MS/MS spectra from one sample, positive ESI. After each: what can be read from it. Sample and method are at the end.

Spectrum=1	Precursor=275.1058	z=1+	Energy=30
57.0710 15,
58.0655 3,
59.0571 2,
69.0707 4,
71.0864 22,
81.0707 3,
83.0862 4,
85.1020 13,
88.0763 5,
95.0854 5,
97.1017 6,
101.0603 2,
105.0339 100 (C7H5O+),
106.0364 4,
109.1014 5,
111.1177 4,
113.0603 4,
121.1011 3,
123.1167 3,
133.1012 4,
135.1176 3,
137.1330 4,
137.8885 3,
149.0233 5,
151.1120 3,
161.0987 3,
177.1267 2,
197.0597 48 (C13H9O2+ (loss of C6H6)),
198.0632 3,
208.9312 3,
211.2066 5,
221.1174 4,
226.8556 2,
257.1885 3,
275.1060 85 (C19H15O2+ precursor)
Result: Likely formula C19H14O2 ([M+H]+, ion C19H15O2+). Class: Benzene and substituted derivatives. It comes off at 949 s.
Chance of each structure for C19H14O2 [M+H]+: 4-Phenoxybenzophenone, O=C(c1ccccc1)c1ccc(Oc2ccccc2)cc1 19%; [4-(4-hydroxyphenyl)phenyl]-phenylmethanone, O=C(c1ccccc1)c1ccc(-c2ccc(O)cc2)cc1 11%; other 70%

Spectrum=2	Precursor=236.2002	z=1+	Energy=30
57.0705 3,
69.9927 2,
116.0533 1,
141.0007 2,
161.0967 3,
162.1043 2,
163.1110 5,
164.1157 3,
172.1154 1,
179.1062 2,
203.1424 32,
204.1453 2,
218.1663 4,
219.0488 9,
219.1749 100 (C15H23O+ (loss of NH3)),
220.1786 7
Result: The ion is C15H26NO+. It comes off at 950 s.
Chance of each structure: 2-(aminomethyl)-3,5-ditert-butyl-phenol, CC(C)(C)c1cc(O)c(CN)c(C(C)(C)C)c1 as [M+H]+ 24%; 3,5-Di-tert-butylbenzaldehyde, CC(C)(C)c1cc(C=O)cc(C(C)(C)C)c1 as [M+NH4]+ 21%; 4-(aminomethyl)-2,6-ditert-butylphenol, CC(C)(C)c1cc(CN)cc(C(C)(C)C)c1O as [M+H]+ 10%; other 45%

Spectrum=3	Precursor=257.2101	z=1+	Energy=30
55.0548 10 (C4H7+),
57.0708 28 (C4H9+),
58.0659 52,
67.0550 26 (C5H7+),
69.0707 43 (C5H9+),
71.0863 14 (C5H11+),
81.0707 88 (C6H9+),
83.0861 44 (C6H11+),
85.0653 11 (C5H9O+),
89.0605 7,
93.0708 10 (C7H9+),
95.0862 100 (C7H11+),
97.1016 57 (C7H13+),
99.0808 8 (C6H11O+),
105.0696 8 (C8H9+),
107.0859 16 (C8H11+),
109.1012 84 (C8H13+),
110.1048 8,
111.1177 30 (C8H15+),
119.0866 16 (C9H11+),
121.1009 29 (C9H13+),
123.1166 38 (C9H15+),
133.1006 24,
135.1161 8,
137.1327 27 (C10H17+),
147.1178 19,
149.1320 7,
151.1120 11,
161.1336 13 (C12H17+ (loss of C3H12O3)),
163.1485 12 (C12H19+ (loss of C3H10O3)),
180.1749 9,
193.1952 33 (C14H25+ (loss of CH2O2 + H2O)),
203.1806 57 (C15H23+ (loss of 3 H2O)),
221.1882 27,
226.1797 24,
240.2687 8
Result: Likely formula C15H28O3 ([M+H]+, ion C15H29O3+). It comes off at 955 s.

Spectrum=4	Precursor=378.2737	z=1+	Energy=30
57.0709 1,
88.0763 100 (C4H10NO+),
89.0796 2,
95.0863 2,
99.0444 1,
109.1014 1,
123.0804 1,
129.0190 2,
185.0808 2,
219.1745 9 (C15H23O+),
319.1003 6,
337.1075 2
Result: Formula only (level 4): C21H35N3O3, [M+H]+. It comes off at 951 s.

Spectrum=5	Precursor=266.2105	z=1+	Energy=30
55.0548 10 (C4H7+),
57.0709 31 (C4H9+),
67.0552 12 (C5H7+),
69.0709 42 (C5H9+),
71.0863 23 (C5H11+),
81.0707 30 (C6H9+),
83.0861 47 (C6H11+),
85.1018 11 (C6H13+),
93.0699 8 (C7H9+),
95.0862 50 (C7H11+),
97.1017 21 (C7H13+),
99.0808 11 (C6H11O+),
107.0859 14 (C8H11+),
109.1017 66 (C8H13+),
111.1166 8 (C8H15+),
119.0866 15 (C9H11+),
121.1011 23 (C9H13+),
123.1167 30 (C9H15+),
125.0967 11 (C8H13O+),
133.1010 78 (C10H13+),
134.1044 13,
135.0802 59 (C9H11O+),
149.0975 22 (C10H13O+),
151.0750 15 (C9H11O2+),
159.1158 11,
163.1129 10 (C11H15O+),
165.0908 11 (C10H13O2+),
175.1116 60,
178.8201 7,
179.1062 26,
189.1639 8 (C14H21+ (loss of C2H7NO2)),
205.1954 12 (C15H25+ (loss of CH3NO2)),
209.1175 8,
211.1513 8,
231.1747 15 (C16H23O+ (loss of H2O + NH3)),
249.1851 100 (C16H25O2+ (loss of NH3))
Result: Likely formula C16H24O2 ([M+NH4]+, ion C16H28NO2+). It comes off at 953 s.

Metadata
Organism: Homo sapiens
MS platform: Agilent 6545 QTOF
Sample: genotype: control (empty vector); material: breast cancer cells; extract: 80% methanol; strain: MDA-MB-231; chromatography: Reversed phase; Agilent InfityLab Poroshell 120 SB-C18 (100 x 2.1mm, 2.7um)
Title: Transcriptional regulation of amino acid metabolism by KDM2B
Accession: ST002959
